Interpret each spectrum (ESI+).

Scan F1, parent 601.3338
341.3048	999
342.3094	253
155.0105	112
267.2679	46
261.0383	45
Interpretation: Lipid LPI 18:0 (C27H53O12P, [M+H]+); chains and positions are not fixed. Retention 427 s.
Annotated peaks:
  341.3048 C21H41O3+
  267.2679 C18H35O+
  261.0383 C13H9O6+

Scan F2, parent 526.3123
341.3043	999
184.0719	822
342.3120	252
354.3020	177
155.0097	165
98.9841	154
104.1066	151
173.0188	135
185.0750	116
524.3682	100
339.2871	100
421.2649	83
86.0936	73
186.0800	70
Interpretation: Lipid LPS 18:0 (C24H48NO9P, [M+H]+); chains and positions are not fixed. Retention 452 s.
Annotated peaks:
  341.3043 C21H41O3+ (loss of C3H8NO6P)
  339.2871 C21H39O3+ (loss of C3H10NO6P)
  155.0097 C3H8O5P+
  104.1066 C5H14NO+
  98.9841 H4O4P+

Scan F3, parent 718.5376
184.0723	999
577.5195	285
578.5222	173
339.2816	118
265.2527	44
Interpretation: Precursor ion composition C39H77NO8P+; no structure assigned. Retention 453 s.
Annotated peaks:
  578.5222 C33H73NO4P+ (loss of C6H4O4)

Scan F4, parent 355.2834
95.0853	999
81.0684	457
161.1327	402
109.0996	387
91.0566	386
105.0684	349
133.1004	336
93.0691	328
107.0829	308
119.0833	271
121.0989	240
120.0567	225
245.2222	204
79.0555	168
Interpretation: C21H39O4+; most likely C21H38O4 as [M+H]+. No structure assigned. Retention 476 s.
Annotated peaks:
  133.1004 C10H13+
  120.0567 C8H8O+•
  109.0996 C8H13+
  105.0684 C8H9+
  95.0853 C7H11+
  93.0691 C7H9+
  81.0684 C6H9+

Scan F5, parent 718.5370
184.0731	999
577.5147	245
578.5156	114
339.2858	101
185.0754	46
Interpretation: Ion formula C39H77NO8P+; adduct and structure open. Likely class: Glycerophospholipids. Retention 482 s.
Annotated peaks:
  577.5147 C37H69O4+ (loss of C2H8NO4P)
  339.2858 C21H39O3+

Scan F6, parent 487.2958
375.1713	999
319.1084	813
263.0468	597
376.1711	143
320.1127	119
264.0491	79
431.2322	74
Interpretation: C29H44O4P+; most likely C29H43O4P as [M+H]+. No structure assigned. Retention 492 s.
Annotated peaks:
  431.2322 C25H36O4P+ (loss of C4H8)
  375.1713 C21H28O4P+ (loss of C8H16)
  319.1084 C17H20O4P+ (loss of C12H24)
Chance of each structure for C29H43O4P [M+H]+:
  CC(C)(C)c1cc2c(c(C(C)(C)C)c1)OP(=O)(O)Oc1c(cc(C(C)(C)C)cc1C(C)(C)C)C2, p=50%
  CC(C)(C)c1ccc2c(C(C)(C)C)c1Cc1c(C(C)(C)C)ccc(c1C(C)(C)C)OP(=O)(O)O2, p=4%
  COP1(=O)Oc2c(cc(C(C)(C)C)cc2C(C)(C)C)-c2cc(C(C)(C)C)cc(C(C)(C)C)c2O1, p=4%
  CC(C)(C)c1cc2c(c(C(C)(C)C)c1)Cc1c(cc(C(C)(C)C)cc1C(C)(C)C)OP(=O)(O)O2, p=4%
  none of these, p=38%

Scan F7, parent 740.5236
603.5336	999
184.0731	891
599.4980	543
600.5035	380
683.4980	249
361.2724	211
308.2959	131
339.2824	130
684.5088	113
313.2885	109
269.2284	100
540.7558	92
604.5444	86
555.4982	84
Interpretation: Ion formula C41H75NO8P+; adduct and structure open. Likely class: Glycerophospholipids. Retention 517 s.
Annotated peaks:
  684.5088 C39H73O7P+•
  683.4980 C39H72O7P+ (loss of C2H3NO)
  603.5336 C39H71O4+ (loss of C2H4NO4P)
  599.4980 C39H67O4+ (loss of C2H8NO4P)
  361.2724 C23H37O3+
  313.2885 C23H37+

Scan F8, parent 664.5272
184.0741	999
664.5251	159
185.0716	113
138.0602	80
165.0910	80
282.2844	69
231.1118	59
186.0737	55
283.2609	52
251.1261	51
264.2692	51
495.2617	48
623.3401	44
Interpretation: Lipid PC O-28:0 (C36H74NO7P, [M+H]+); chains and positions are not fixed. Retention 554 s.
Annotated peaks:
  664.5251 C36H75NO7P+ precursor
  283.2609 C18H35O2+
  251.1261 C14H19O4+
  231.1118 C11H20O3P+
  165.0910 C10H13O2+

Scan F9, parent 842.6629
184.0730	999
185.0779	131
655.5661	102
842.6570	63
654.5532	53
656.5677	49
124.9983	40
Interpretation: C48H93NO8P+; most likely C48H92NO8P as [M+H]+. No structure assigned. Retention 555 s.
Annotated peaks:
  842.6570 C48H93NO8P+ precursor
  654.5532 C39H77NO4P+ (loss of C9H16O4)
  124.9983 C2H6O4P+

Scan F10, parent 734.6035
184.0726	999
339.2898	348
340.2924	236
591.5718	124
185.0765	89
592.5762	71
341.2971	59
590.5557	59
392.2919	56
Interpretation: Lipid: PC O-33:0 (C41H84NO7P, [M+H]+). Retention 564 s.
Annotated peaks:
  339.2898 C24H37N+•

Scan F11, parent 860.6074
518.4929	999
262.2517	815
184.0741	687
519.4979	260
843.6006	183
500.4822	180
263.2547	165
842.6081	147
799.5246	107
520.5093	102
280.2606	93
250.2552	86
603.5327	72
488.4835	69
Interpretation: C46H85NO13, [M+H]+: Hex2Cer 18:2;O2/16:0 or an isomer (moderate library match). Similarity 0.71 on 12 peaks. Retention 591 s.
Annotated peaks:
  518.4929 C34H64NO2+
  500.4822 C34H62NO+
  280.2606 C18H34NO+
  262.2517 C18H32N+

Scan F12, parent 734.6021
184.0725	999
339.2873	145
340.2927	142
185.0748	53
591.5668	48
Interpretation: ether phosphatidylcholine; PC O-33:0; C41H84NO7P; [M+H]+. Retention 595 s.
Annotated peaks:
  591.5668 C39H75O3+ (loss of C2H10NO4P)
  339.2873 C21H39O3+

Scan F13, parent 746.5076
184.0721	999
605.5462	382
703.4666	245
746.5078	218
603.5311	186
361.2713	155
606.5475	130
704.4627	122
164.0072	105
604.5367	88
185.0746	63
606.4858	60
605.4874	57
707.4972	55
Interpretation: Ion formula C41H74NNaO7P+; adduct and structure open. This ion alone may not settle the call. Retention 716 s.
Annotated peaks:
  746.5078 C41H74NNaO7P+ precursor
  703.4666 C39H69NaO7P+ (loss of C2H5N)
  606.4858 C40H64NO3+ (loss of CH10NaO4P)
  164.0072 C2H8NNaO4P+

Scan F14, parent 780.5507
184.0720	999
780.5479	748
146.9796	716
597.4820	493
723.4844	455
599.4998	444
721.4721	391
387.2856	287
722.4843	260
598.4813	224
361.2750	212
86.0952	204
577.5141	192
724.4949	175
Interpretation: Ion formula C42H80NNaO8P+; adduct and structure open. Likely class: Glycerophospholipids. Retention 777 s.
Annotated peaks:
  780.5479 C42H80NNaO8P+ precursor
  722.4843 C39H72NaO8P+•
  721.4721 C39H71NaO8P+ (loss of C3H9N)
  361.2750 C26H35N+•
  86.0952 C5H12N+

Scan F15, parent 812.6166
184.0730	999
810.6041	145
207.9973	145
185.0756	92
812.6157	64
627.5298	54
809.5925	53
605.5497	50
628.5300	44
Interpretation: phosphatidylcholine; PC 38:3; C46H86NO8P; [M+H]+. Retention 787 s.
Annotated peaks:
  812.6157 C46H87NO8P+ precursor
  627.5298 C41H71O4+ (loss of C5H16NO4P)
  605.5497 C39H73O4+

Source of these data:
Sample origin: Homo sapiens
MS platform: maXis
Method: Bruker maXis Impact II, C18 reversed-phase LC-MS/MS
Clinical group: cystic fibrosis
Extract: ethyl acetate and methanol
Material: sputum
Study: Longitudinal CF Sputum Samples
Keywords: Cystic Fibrosis
